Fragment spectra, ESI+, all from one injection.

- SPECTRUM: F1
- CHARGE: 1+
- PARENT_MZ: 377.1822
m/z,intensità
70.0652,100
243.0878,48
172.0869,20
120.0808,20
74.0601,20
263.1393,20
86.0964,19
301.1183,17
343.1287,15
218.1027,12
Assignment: Best ion formula, uncertain: C18H25N4O5+. This ion alone may not settle the call. Eluted at 2.3 min.
Fragment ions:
  m/z 70.0652 C4H8N+
  m/z 74.0601 C3H8NO+
  m/z 86.0964 C5H12N+
  m/z 120.0808 C8H10N+
  m/z 172.0869 C10H10N3+
  m/z 218.1027 C9H16NO5+
  m/z 243.0878 C12H11N4O2+
  m/z 263.1393 C14H19N2O3+
  m/z 301.1183 C16H17N2O4+ loss of C2H8N2O

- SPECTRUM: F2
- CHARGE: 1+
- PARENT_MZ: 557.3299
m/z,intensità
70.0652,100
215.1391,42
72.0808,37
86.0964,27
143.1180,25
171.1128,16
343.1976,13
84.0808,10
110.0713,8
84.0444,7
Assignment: Ion C25H45N6O8+, likely [M+H]+ of C25H44N6O8; structure open. Eluted at 2.3 min.
Fragment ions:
  m/z 70.0652 C4H8N+
  m/z 72.0808 C4H10N+
  m/z 84.0444 C4H6NO+
  m/z 84.0808 C5H10N+
  m/z 86.0964 C5H12N+
  m/z 110.0713 C5H8N3+
  m/z 143.1180 C7H15N2O+
  m/z 171.1128 C8H15N2O2+
  m/z 215.1391 C10H19N2O3+
  m/z 343.1976 C15H27N4O5+

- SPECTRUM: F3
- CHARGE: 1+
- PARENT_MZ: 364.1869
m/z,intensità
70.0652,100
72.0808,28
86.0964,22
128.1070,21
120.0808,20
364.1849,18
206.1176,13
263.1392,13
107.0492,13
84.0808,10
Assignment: Ion C18H26N3O5+, likely [M+H]+ of C18H25N3O5; structure open. Eluted at 2.4 min.
Chance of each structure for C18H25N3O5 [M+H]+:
  Thr-Pro-Phe, CC(O)C(N)C(=O)N1CCCC1C(=O)NC(Cc1ccccc1)C(=O)O 15%
  Thr-Phe-Pro, CC(O)C(N)C(=O)NC(Cc1ccccc1)C(=O)N1CCCC1C(=O)O 6%
  Pro-Thr-Phe, CC(O)C(NC(=O)C1CCCN1)C(=O)NC(Cc1ccccc1)C(=O)O 5%
  other 74%
Fragment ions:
  m/z 70.0652 C4H8N+
  m/z 72.0808 C4H10N+
  m/z 84.0808 C5H10N+
  m/z 86.0964 C5H12N+
  m/z 107.0492 C7H7O+
  m/z 120.0808 C8H10N+
  m/z 128.1070 C7H14NO+
  m/z 206.1176 C12H16NO2+
  m/z 263.1392 C14H19N2O3+
  m/z 364.1849 C18H26N3O5+ precursor

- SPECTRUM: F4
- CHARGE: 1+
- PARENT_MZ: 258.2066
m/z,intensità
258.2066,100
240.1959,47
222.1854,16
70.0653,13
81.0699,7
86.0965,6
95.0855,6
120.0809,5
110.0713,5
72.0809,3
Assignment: Ion C14H28NO3+, likely [M+H]+ of C14H27NO3; structure open. Eluted at 2.4 min.
Chance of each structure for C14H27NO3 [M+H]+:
  CC1NC(CCCCCCCC(=O)O)CCC1O 46%
  other 54%
Fragment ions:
  m/z 70.0653 C4H8N+
  m/z 72.0809 C4H10N+
  m/z 81.0699 C6H9+
  m/z 86.0965 C5H12N+
  m/z 95.0855 C7H11+
  m/z 120.0809 C8H10N+
  m/z 222.1854 C14H24NO+ loss of 2 H2O
  m/z 240.1959 C14H26NO2+ loss of H2O
  m/z 258.2066 C14H28NO3+ precursor

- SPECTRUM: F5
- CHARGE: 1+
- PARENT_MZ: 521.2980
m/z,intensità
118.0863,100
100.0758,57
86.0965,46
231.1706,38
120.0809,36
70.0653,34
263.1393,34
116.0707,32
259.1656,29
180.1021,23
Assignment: Ion C26H41N4O7+, likely [M+H]+ of C26H40N4O7; structure open. Likely class: Carboxylic acids and derivatives. Eluted at 2.4 min.
Fragment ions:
  m/z 70.0653 C4H8N+
  m/z 86.0965 C5H12N+
  m/z 100.0758 C5H10NO+
  m/z 116.0707 C5H10NO2+
  m/z 118.0863 C5H12NO2+
  m/z 120.0809 C8H10N+
  m/z 180.1021 C10H14NO2+
  m/z 231.1706 C11H23N2O3+
  m/z 259.1656 C12H23N2O4+
  m/z 263.1393 C14H19N2O3+

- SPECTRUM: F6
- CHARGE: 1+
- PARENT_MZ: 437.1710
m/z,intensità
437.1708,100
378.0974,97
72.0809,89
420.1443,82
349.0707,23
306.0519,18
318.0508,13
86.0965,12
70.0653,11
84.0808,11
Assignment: Best ion formula, uncertain: C24H25N2O6+. Eluted at 2.5 min.
Fragment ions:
  m/z 70.0653 C4H8N+
  m/z 72.0809 C4H10N+
  m/z 84.0808 C5H10N+
  m/z 86.0965 C5H12N+
  m/z 306.0519 C18H10O5+•
  m/z 349.0707 C20H13O6+ loss of C4H12N2
  m/z 378.0974 C21H16NO6+ loss of C3H9N
  m/z 420.1443 C24H22NO6+ loss of NH3
  m/z 437.1708 C24H25N2O6+ precursor

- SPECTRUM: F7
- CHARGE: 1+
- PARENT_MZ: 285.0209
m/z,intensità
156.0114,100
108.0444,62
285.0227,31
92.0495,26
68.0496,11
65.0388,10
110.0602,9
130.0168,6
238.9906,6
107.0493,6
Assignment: Formula C10H9ClN4O2S, ion [M+H]+. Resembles Sulfachloropyridazine (Nc1ccc(S(=O)(=O)Nc2ccc(Cl)nn2)cc1) but not peak for peak; possibly an isomer. Class: Benzenoids / Benzene and substituted derivatives. Eluted at 2.5 min.
Fragment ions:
  m/z 65.0388 C5H5+
  m/z 68.0496 C4H6N+
  m/z 92.0495 C6H6N+
  m/z 108.0444 C6H6NO+
  m/z 110.0602 C6H8NO+
  m/z 130.0168 C4H5ClN3+
  m/z 156.0114 C6H6NO2S+
  m/z 285.0227 C10H10ClN4O2S+ precursor

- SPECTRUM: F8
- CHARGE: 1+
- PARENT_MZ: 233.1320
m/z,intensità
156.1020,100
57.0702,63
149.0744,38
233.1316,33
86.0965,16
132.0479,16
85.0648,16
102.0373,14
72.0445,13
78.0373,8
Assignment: Ion C10H21N2O2S+, likely [M+H]+ of C10H20N2O2S; structure open. Likely class: Carboxylic acids and derivatives. Eluted at 2.6 min.
Chance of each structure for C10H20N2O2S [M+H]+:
  CCC(C)C(=O)NCCC(=O)NCCS (in silico) 15%
  other 85%
Fragment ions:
  m/z 57.0702 C4H9+
  m/z 72.0445 C3H6NO+
  m/z 78.0373 C2H8NS+
  m/z 85.0648 C5H9O+
  m/z 86.0965 C5H12N+
  m/z 102.0373 C4H8NS+
  m/z 132.0479 C5H10NOS+
  m/z 149.0744 C5H13N2OS+ loss of C5H8O
  m/z 156.1020 C8H14NO2+ loss of C2H7NS
  m/z 233.1316 C10H21N2O2S+ precursor

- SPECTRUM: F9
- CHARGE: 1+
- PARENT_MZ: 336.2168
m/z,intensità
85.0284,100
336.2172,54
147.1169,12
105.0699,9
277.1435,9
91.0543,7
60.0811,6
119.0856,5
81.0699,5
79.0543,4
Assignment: Ion formula C19H30NO4+; adduct and structure open. Likely class: Fatty Acyls. Eluted at 2.6 min.
Fragment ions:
  m/z 60.0811 C3H10N+
  m/z 79.0543 C6H7+
  m/z 81.0699 C6H9+
  m/z 85.0284 C4H5O2+
  m/z 91.0543 C7H7+
  m/z 105.0699 C8H9+
  m/z 119.0856 C9H11+
  m/z 147.1169 C11H15+
  m/z 277.1435 C16H21O4+ loss of C3H9N
  m/z 336.2172 C19H30NO4+ precursor

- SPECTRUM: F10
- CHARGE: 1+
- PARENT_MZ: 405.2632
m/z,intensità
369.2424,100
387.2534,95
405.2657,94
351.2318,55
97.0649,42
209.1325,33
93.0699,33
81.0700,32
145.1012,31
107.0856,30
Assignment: Ion C24H37O5+, likely [M+H]+ of C24H36O5; structure open. Likely class: Steroids and steroid derivatives. Eluted at 2.7 min.
Chance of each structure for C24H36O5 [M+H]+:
  12alpha-hydroxy-3,7-diketocholanic acid, CC(CCC(=O)O)C1CCC2C3C(=O)CC4CC(=O)CCC4(C)C3CC(O)C12C 15%
  3alpha,12alpha-Dihydroxy-6-oxo-5beta-chol-7-en-24-oic Acid, CC(CCC(=O)O)C1CCC2C3=CC(=O)C4CC(O)CCC4(C)C3CC(O)C21C 9%
  6,7-diketolithocholic acid, CC(CCC(=O)O)C1CCC2C3C(=O)C(=O)C4CC(O)CCC4(C)C3CCC12C 4%
  3alpha-Hydroxy-1,7-dioxo-5beta-cholan-24-oic Acid, CC(CCC(=O)O)C1CCC2C3C(=O)CC4CC(O)CC(=O)C4(C)C3CCC12C 4%
  2beta,3beta-Dihydroxy-6-oxo-5alpha-chol-7-en-24-oic acid, CC(CCC(=O)O)C1CCC2C3=CC(=O)C4CC(O)C(O)CC4(C)C3CCC21C 3%
  other 65%
Fragment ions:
  m/z 81.0700 C6H9+
  m/z 93.0699 C7H9+
  m/z 97.0649 C6H9O+
  m/z 107.0856 C8H11+
  m/z 145.1012 C11H13+
  m/z 209.1325 C16H17+
  m/z 351.2318 C24H31O2+ loss of 3 H2O
  m/z 369.2424 C24H33O3+ loss of 2 H2O
  m/z 387.2534 C24H35O4+ loss of H2O
  m/z 405.2657 C24H37O5+ precursor

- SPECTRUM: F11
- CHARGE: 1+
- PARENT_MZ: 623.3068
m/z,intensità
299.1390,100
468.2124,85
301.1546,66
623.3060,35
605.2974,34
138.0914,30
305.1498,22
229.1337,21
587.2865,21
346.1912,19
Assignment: Ion C33H43N4O8+, likely [M+H]+ of C33H42N4O8; structure open. Likely class: Tetrapyrroles and derivatives. Eluted at 2.7 min.
Fragment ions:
  m/z 138.0914 C8H12NO+
  m/z 229.1337 C14H17N2O+
  m/z 299.1390 C17H19N2O3+
  m/z 301.1546 C17H21N2O3+
  m/z 305.1498 C16H21N2O4+
  m/z 346.1912 C22H24N3O+
  m/z 468.2124 C25H30N3O6+
  m/z 587.2865 C33H39N4O6+ loss of 2 H2O
  m/z 605.2974 C33H41N4O7+ loss of H2O
  m/z 623.3060 C33H43N4O8+ precursor

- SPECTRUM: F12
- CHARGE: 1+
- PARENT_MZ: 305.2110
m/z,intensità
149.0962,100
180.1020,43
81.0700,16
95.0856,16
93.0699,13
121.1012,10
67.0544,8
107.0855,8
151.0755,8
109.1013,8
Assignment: Ion formula C19H29O3+; adduct and structure open. This ion alone may not settle the call. Eluted at 2.8 min.
Fragment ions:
  m/z 67.0544 C5H7+
  m/z 81.0700 C6H9+
  m/z 93.0699 C7H9+
  m/z 95.0856 C7H11+
  m/z 107.0855 C8H11+
  m/z 109.1013 C8H13+
  m/z 121.1012 C9H13+
  m/z 149.0962 C10H13O+
  m/z 151.0755 C9H11O2+

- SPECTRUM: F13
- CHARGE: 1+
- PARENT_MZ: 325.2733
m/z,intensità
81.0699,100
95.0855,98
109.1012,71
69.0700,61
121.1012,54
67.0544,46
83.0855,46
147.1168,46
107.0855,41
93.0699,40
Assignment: Ion formula C20H37O3+; adduct and structure open. Eluted at 2.8 min.
Fragment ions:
  m/z 67.0544 C5H7+
  m/z 69.0700 C5H9+
  m/z 81.0699 C6H9+
  m/z 83.0855 C6H11+
  m/z 93.0699 C7H9+
  m/z 95.0855 C7H11+
  m/z 107.0855 C8H11+
  m/z 109.1012 C8H13+
  m/z 121.1012 C9H13+
  m/z 147.1168 C11H15+

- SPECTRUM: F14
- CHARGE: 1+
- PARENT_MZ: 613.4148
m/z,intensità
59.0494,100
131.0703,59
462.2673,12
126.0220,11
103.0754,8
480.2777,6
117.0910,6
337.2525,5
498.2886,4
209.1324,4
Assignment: Ion C30H61O12+, likely [M+H]+ of C30H60O12; structure open. Eluted at 2.8 min.
Chance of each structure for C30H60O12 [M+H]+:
  CC(O)COC(C)COC(C)COC(C)COC(C)COC(C)COC(C)COC(C)COC(C)COCCC(=O)O 16%
  CC(O)COC(C)COC(C)COC(C)COC(C)COC(C)COC(C)COC(C)COC(C)COC(C)C(=O)O (in silico) 8%
  other 76%
Fragment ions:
  m/z 59.0494 C3H7O+
  m/z 103.0754 C5H11O2+
  m/z 117.0910 C6H13O2+
  m/z 131.0703 C6H11O3+
  m/z 337.2525 C24H33O+

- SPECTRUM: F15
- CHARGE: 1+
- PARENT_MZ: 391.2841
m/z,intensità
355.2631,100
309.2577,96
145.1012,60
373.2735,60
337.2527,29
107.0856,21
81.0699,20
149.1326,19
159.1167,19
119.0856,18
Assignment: Neutral formula C24H38O4 ([M+H]+); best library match 12-Ketolithocholic acid, SMILES CC(CCC(=O)O)C1CCC2C3CCC4CC(O)CCC4(C)C3CC(=O)C12C. Belongs to Lipids and lipid-like molecules > Steroids and steroid derivatives. Eluted at 2.8 min.
Fragment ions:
  m/z 81.0699 C6H9+
  m/z 107.0856 C8H11+
  m/z 119.0856 C9H11+
  m/z 145.1012 C11H13+
  m/z 149.1326 C11H17+
  m/z 159.1167 C12H15+
  m/z 309.2577 C23H33+ loss of CH6O4
  m/z 337.2527 C24H33O+ loss of 3 H2O
  m/z 355.2631 C24H35O2+ loss of 2 H2O
  m/z 373.2735 C24H37O3+ loss of H2O

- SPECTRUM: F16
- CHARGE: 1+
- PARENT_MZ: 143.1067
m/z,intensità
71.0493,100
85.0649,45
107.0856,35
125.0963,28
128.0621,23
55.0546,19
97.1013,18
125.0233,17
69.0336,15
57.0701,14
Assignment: Ion C8H15O2+, likely [M+H]+ of C8H14O2; structure open. Eluted at 2.9 min.
Fragment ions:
  m/z 55.0546 C4H7+ loss of C4H8O2
  m/z 57.0701 C4H9+ loss of C4H6O2
  m/z 69.0336 C4H5O+ loss of C4H10O
  m/z 71.0493 C4H7O+ loss of C4H8O
  m/z 85.0649 C5H9O+ loss of C3H6O
  m/z 97.1013 C7H13+ loss of CH2O2
  m/z 107.0856 C8H11+ loss of 2 H2O
  m/z 125.0963 C8H13O+ loss of H2O

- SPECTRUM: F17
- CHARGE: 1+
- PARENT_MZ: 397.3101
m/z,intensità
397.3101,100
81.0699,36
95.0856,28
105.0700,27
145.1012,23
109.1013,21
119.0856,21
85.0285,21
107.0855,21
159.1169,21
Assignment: Ion formula C27H41O2+; adduct and structure open. Likely class: Steroids and steroid derivatives. Eluted at 2.9 min.
Chance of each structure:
  3beta,7alpha-Dihydroxy-5-cholestenoate, CC(CCCC(C)C1CCC2C3C(O)C=C4CC(O)CCC4(C)C3CCC12C)C(=O)O as [M+H-2H2O]+ 22%
  CC(CCCC(C)C1CCC2C3C=CC4=CC(O)CCC4(C)C3CCC12C)C(=O)O as [M+H-H2O]+ 4%
  3beta,4beta-dihydroxycholest-5-en-26-oate, CC(CCCC(C)C1CCC2C3CC=C4C(O)C(O)CCC4(C)C3CCC12C)C(=O)O as [M+H-2H2O]+ 4%
  other 70%
Fragment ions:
  m/z 81.0699 C6H9+
  m/z 85.0285 C4H5O2+
  m/z 95.0856 C7H11+
  m/z 105.0700 C8H9+
  m/z 107.0855 C8H11+
  m/z 109.1013 C8H13+
  m/z 119.0856 C9H11+
  m/z 145.1012 C11H13+
  m/z 159.1169 C12H15+
  m/z 397.3101 C27H41O2+ precursor

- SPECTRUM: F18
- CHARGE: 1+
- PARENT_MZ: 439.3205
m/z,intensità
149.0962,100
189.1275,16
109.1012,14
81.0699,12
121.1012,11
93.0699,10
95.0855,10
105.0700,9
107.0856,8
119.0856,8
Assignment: Ion formula C29H43O3+; adduct and structure open. Likely class: Prenol lipids. Eluted at 2.9 min.
Fragment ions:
  m/z 81.0699 C6H9+
  m/z 93.0699 C7H9+
  m/z 95.0855 C7H11+
  m/z 105.0700 C8H9+
  m/z 107.0856 C8H11+
  m/z 109.1012 C8H13+
  m/z 119.0856 C9H11+
  m/z 121.1012 C9H13+
  m/z 149.0962 C10H13O+
  m/z 189.1275 C13H17O+

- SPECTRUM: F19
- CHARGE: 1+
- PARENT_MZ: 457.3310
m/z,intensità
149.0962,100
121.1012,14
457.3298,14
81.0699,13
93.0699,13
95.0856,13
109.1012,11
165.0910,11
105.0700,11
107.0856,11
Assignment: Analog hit: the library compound | COC(=O)C1(C)CCC2(C)CCC3(C)C(=CC(=O)C4C5(C)CCC(=O)C(C)(C)C5CCC43C)C2C1 | [M+H]+ | delta -26.0157 | -C2H2. (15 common, 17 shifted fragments) Formula C29H44O4, [M+H]+. The formula is firmer than the structure. Eluted at 2.9 min.
Fragment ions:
  m/z 81.0699 C6H9+
  m/z 93.0699 C7H9+
  m/z 95.0856 C7H11+
  m/z 105.0700 C8H9+
  m/z 107.0856 C8H11+
  m/z 109.1012 C8H13+
  m/z 121.1012 C9H13+
  m/z 149.0962 C10H13O+
  m/z 457.3298 C29H45O4+ precursor

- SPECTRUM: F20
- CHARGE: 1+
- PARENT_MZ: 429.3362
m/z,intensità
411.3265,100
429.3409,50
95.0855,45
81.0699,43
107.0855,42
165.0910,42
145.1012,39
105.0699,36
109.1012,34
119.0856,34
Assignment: C28H45O3+ fits the precursor and fragments; [M+H]+ of C28H44O3. Structure not assigned. Eluted at 2.9 min.
Fragment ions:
  m/z 81.0699 C6H9+
  m/z 95.0855 C7H11+
  m/z 105.0699 C8H9+
  m/z 107.0855 C8H11+
  m/z 109.1012 C8H13+
  m/z 119.0856 C9H11+
  m/z 145.1012 C11H13+
  m/z 165.0910 C10H13O2+
  m/z 411.3265 C28H43O2+ loss of H2O
  m/z 429.3409 C28H45O3+ precursor

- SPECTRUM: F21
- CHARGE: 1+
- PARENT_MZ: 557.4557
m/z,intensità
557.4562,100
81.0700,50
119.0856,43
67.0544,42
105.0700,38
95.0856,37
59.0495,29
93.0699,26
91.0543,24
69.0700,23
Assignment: Formula only (level 4): ion C36H61O4+; adduct uncertain. Eluted at 3.0 min.
Fragment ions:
  m/z 59.0495 C3H7O+
  m/z 67.0544 C5H7+
  m/z 69.0700 C5H9+
  m/z 81.0700 C6H9+
  m/z 91.0543 C7H7+
  m/z 93.0699 C7H9+
  m/z 95.0856 C7H11+
  m/z 105.0700 C8H9+
  m/z 119.0856 C9H11+
  m/z 557.4562 C36H61O4+ precursor

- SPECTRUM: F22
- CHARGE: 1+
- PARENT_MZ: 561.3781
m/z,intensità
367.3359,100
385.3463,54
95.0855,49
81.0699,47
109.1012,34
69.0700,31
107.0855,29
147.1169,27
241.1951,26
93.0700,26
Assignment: Ion formula C33H53O7+; adduct and structure open. Eluted at 3.0 min.
Chance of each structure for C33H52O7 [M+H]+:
  Vitamin D3 glucosiduronate, C=C1CCC(OC2OC(C(=O)O)C(O)C(O)C2O)CC1=CC=C1CCCC2(C)C1CCC2C(C)CCCC(C)C 39%
  other 61%
Fragment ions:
  m/z 69.0700 C5H9+
  m/z 81.0699 C6H9+
  m/z 93.0700 C7H9+
  m/z 95.0855 C7H11+
  m/z 107.0855 C8H11+
  m/z 109.1012 C8H13+
  m/z 147.1169 C11H15+
  m/z 241.1951 C18H25+
  m/z 367.3359 C27H43+
  m/z 385.3463 C27H45O+

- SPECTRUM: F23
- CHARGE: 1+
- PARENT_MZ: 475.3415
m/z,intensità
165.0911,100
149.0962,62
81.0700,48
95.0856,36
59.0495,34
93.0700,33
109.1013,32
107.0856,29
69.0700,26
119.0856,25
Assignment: Ion C29H47O5+, likely [M+H]+ of C29H46O5; structure open. Eluted at 3.0 min.
Fragment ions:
  m/z 59.0495 C3H7O+
  m/z 69.0700 C5H9+
  m/z 81.0700 C6H9+
  m/z 93.0700 C7H9+
  m/z 95.0856 C7H11+
  m/z 107.0856 C8H11+
  m/z 109.1013 C8H13+
  m/z 119.0856 C9H11+
  m/z 149.0962 C10H13O+
  m/z 165.0911 C10H13O2+

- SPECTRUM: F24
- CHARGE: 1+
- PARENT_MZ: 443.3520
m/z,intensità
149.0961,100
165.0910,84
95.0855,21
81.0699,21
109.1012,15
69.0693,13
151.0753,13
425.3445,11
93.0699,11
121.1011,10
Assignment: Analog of 11-oxo-alpha-amyrin (CC1CCC2(C)CCC3(C)C(=CC(=O)C4C5(C)CCC(O)C(C)(C)C5CCC43C)C2C1C); mass difference +1.9793, +O -CH2. 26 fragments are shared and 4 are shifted. So [M+H]+ of C29H46O3. The scaffold is a hypothesis. Eluted at 3.0 min.
Fragment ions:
  m/z 69.0693 C5H9+
  m/z 81.0699 C6H9+
  m/z 93.0699 C7H9+
  m/z 95.0855 C7H11+
  m/z 109.1012 C8H13+
  m/z 121.1011 C9H13+
  m/z 149.0961 C10H13O+
  m/z 151.0753 C9H11O2+
  m/z 165.0910 C10H13O2+

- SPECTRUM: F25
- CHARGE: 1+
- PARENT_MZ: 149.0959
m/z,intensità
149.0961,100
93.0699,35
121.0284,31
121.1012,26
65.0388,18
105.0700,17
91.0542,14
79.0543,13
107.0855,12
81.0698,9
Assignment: Ion formula C10H13O+; adduct and structure open. Possibly an in-source product of F23. Eluted at 3.1 min.
Fragment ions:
  m/z 65.0388 C5H5+ loss of C5H8O
  m/z 79.0543 C6H7+ loss of C4H6O
  m/z 81.0698 C6H9+ loss of C4H4O
  m/z 91.0542 C7H7+ loss of C3H6O
  m/z 93.0699 C7H9+ loss of C3H4O
  m/z 105.0700 C8H9+ loss of C2H4O
  m/z 107.0855 C8H11+ loss of C2H2O
  m/z 121.1012 C9H13+ loss of CO
  m/z 149.0961 C10H13O+ precursor

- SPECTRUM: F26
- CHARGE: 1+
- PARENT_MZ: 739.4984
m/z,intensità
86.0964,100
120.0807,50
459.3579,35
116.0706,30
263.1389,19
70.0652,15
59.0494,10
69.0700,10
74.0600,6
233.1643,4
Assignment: Ion C42H67N4O7+, likely [M+H]+ of C42H66N4O7; structure open. Likely class: Carboxylic acids and derivatives. Eluted at 3.2 min.
Chance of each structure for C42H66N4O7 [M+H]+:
  CCCCCC=CCC=CCCCCCCCC(=O)NC(C(=O)NC(C(=O)NC(Cc1ccccc1)C(=O)N1CCCC1C(=O)O)C(C)CC)C(C)O (in silico) 18%
  other 82%
Fragment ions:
  m/z 59.0494 C3H7O+
  m/z 69.0700 C5H9+
  m/z 70.0652 C4H8N+
  m/z 74.0600 C3H8NO+
  m/z 86.0964 C5H12N+
  m/z 116.0706 C5H10NO2+
  m/z 120.0807 C8H10N+
  m/z 233.1643 C14H21N2O+
  m/z 263.1389 C14H19N2O3+
  m/z 459.3579 C28H47N2O3+

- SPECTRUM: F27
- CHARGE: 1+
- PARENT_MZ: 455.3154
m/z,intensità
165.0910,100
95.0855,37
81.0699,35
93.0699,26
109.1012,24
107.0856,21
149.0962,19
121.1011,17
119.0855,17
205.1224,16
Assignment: Ion formula C29H43O4+; adduct and structure open. Likely class: Prenol lipids. Eluted at 3.2 min.
Fragment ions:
  m/z 81.0699 C6H9+
  m/z 93.0699 C7H9+
  m/z 95.0855 C7H11+
  m/z 107.0856 C8H11+
  m/z 109.1012 C8H13+
  m/z 119.0855 C9H11+
  m/z 121.1011 C9H13+
  m/z 149.0962 C10H13O+
  m/z 165.0910 C10H13O2+
  m/z 205.1224 C13H17O2+

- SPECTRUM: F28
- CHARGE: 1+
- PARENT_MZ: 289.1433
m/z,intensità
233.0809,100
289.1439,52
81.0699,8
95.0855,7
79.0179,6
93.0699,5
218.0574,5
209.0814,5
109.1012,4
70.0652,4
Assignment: Ion C17H21O4+, likely [M+H]+ of C17H20O4; structure open. Eluted at 3.2 min.
Fragment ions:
  m/z 79.0179 C5H3O+
  m/z 81.0699 C6H9+
  m/z 93.0699 C7H9+
  m/z 95.0855 C7H11+
  m/z 109.1012 C8H13+
  m/z 209.0814 C11H13O4+ loss of C6H8
  m/z 233.0809 C13H13O4+ loss of C4H8
  m/z 289.1439 C17H21O4+ precursor

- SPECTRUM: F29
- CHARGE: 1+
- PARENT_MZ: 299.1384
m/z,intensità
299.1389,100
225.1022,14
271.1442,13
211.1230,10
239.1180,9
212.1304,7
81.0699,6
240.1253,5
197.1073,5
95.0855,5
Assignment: Ion C17H19N2O3+, likely [M+H]+ of C17H18N2O3; structure open. Eluted at 3.3 min.
Fragment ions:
  m/z 81.0699 C6H9+
  m/z 95.0855 C7H11+
  m/z 197.1073 C13H13N2+
  m/z 211.1230 C14H15N2+ loss of C3H4O3
  m/z 212.1304 C14H16N2+•
  m/z 225.1022 C14H13N2O+ loss of C3H6O2
  m/z 239.1180 C15H15N2O+ loss of C2H4O2
  m/z 240.1253 C15H16N2O+•
  m/z 271.1442 C16H19N2O2+ loss of CO
  m/z 299.1389 C17H19N2O3+ precursor

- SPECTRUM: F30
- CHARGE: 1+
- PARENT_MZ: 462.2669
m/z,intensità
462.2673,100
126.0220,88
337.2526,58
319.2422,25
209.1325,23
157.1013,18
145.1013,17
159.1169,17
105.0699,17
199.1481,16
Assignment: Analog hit: (((7a,12b)-7,12-dihydroxy-24-oxocholan-24-yl)amino)ethanesulfonic acid | CC(CCC(=O)NCCS(=O)(=O)O)C1CCC2C3C(O)CC4CCCCC4(C)C3CC(O)C12C | [M+H-2H2O]+ | delta -2.0157 | -H2. (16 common, 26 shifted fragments) That gives C26H40NO4S+. The link is tentative. Eluted at 3.4 min.
Fragment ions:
  m/z 105.0699 C8H9+
  m/z 126.0220 C2H8NO3S+
  m/z 145.1013 C11H13+
  m/z 157.1013 C12H13+
  m/z 159.1169 C12H15+
  m/z 199.1481 C15H19+
  m/z 209.1325 C16H17+
  m/z 319.2422 C24H31+
  m/z 337.2526 C24H33O+
  m/z 462.2673 C26H40NO4S+ precursor

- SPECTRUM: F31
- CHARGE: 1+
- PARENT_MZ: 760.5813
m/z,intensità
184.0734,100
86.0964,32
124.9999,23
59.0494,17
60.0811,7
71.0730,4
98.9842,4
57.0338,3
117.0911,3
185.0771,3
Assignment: Ion formula C42H83NO8P+; adduct and structure open. Likely class: Glycerophospholipids. Eluted at 3.6 min.
Fragment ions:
  m/z 59.0494 C3H7O+
  m/z 60.0811 C3H10N+
  m/z 86.0964 C5H12N+
  m/z 98.9842 H4O4P+
  m/z 124.9999 C2H6O4P+
  m/z 184.0734 C5H15NO4P+

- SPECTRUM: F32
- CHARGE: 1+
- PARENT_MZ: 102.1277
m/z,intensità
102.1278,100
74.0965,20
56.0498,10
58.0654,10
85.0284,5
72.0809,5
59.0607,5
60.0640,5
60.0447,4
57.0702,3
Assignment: Ion formula C6H16N+; adduct and structure open. Likely class: Organonitrogen compounds. May be an in-source fragment. Eluted at 4.2 min.
Fragment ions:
  m/z 57.0702 C4H9+ loss of C2H7N
  m/z 58.0654 C3H8N+ loss of C3H8
  m/z 72.0809 C4H10N+ loss of C2H6
  m/z 74.0965 C4H12N+ loss of C2H4
  m/z 102.1278 C6H16N+ precursor

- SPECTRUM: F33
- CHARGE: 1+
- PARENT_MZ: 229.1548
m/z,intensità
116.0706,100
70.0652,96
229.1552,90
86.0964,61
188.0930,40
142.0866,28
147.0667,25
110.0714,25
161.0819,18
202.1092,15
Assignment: Ion C11H21N2O3+, likely [M+H]+ of C11H20N2O3; structure open. Likely class: Carboxylic acids and derivatives. Eluted at 4.5 min.
Chance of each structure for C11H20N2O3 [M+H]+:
  H-Ile-Pro-OH, CCC(C)C(N)C(=O)N1CCCC1C(=O)O 32%
  Leucylproline, CC(C)CC(N)C(=O)N1CCCC1C(=O)O 17%
  other 51%
Fragment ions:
  m/z 70.0652 C4H8N+
  m/z 86.0964 C5H12N+
  m/z 116.0706 C5H10NO2+
  m/z 142.0866 C7H12NO2+ loss of C4H9NO
  m/z 229.1552 C11H21N2O3+ precursor

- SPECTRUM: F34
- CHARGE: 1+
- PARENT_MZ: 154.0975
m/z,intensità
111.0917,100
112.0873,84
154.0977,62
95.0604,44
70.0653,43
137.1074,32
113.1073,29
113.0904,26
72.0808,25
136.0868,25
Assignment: Ion formula C7H12N3O+; adduct and structure open. Eluted at 5.2 min.
Fragment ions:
  m/z 70.0653 C4H8N+ loss of C3H4N2O
  m/z 72.0808 C4H10N+ loss of C3H2N2O
  m/z 95.0604 C5H7N2+ loss of C2H5NO
  m/z 111.0917 C6H11N2+ loss of HNCO
  m/z 112.0873 C5H10N3+ loss of C2H2O
  m/z 136.0868 C7H10N3+ loss of H2O
  m/z 154.0977 C7H12N3O+ precursor

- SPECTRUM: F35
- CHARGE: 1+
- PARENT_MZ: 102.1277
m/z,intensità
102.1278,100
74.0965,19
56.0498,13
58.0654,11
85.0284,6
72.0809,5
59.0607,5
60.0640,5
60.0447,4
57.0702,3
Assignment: Ion formula C6H16N+; adduct and structure open. Likely class: Organonitrogen compounds. May be an in-source fragment. Eluted at 5.2 min.
Fragment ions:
  m/z 57.0702 C4H9+ loss of C2H7N
  m/z 58.0654 C3H8N+ loss of C3H8
  m/z 72.0809 C4H10N+ loss of C2H6
  m/z 74.0965 C4H12N+ loss of C2H4
  m/z 102.1278 C6H16N+ precursor

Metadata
Organism or sample type: Mus musculus
MS platform: Q Exactive
Study design: Mouse large intestine, cecum and colon content extracts were profiled by untargeted LC-MS/MS to map gut metabolites in Chagas disease. Infected and uninfected mice were sampled at 12 and 89 days post infection, at several positions along the large intestine.
Treatment: Trypanosoma cruzi infection
Material: colon contents
Time: 89 days post infection
Method: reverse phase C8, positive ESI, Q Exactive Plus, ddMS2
Project: Mice GIMap Large-Intestine Positive
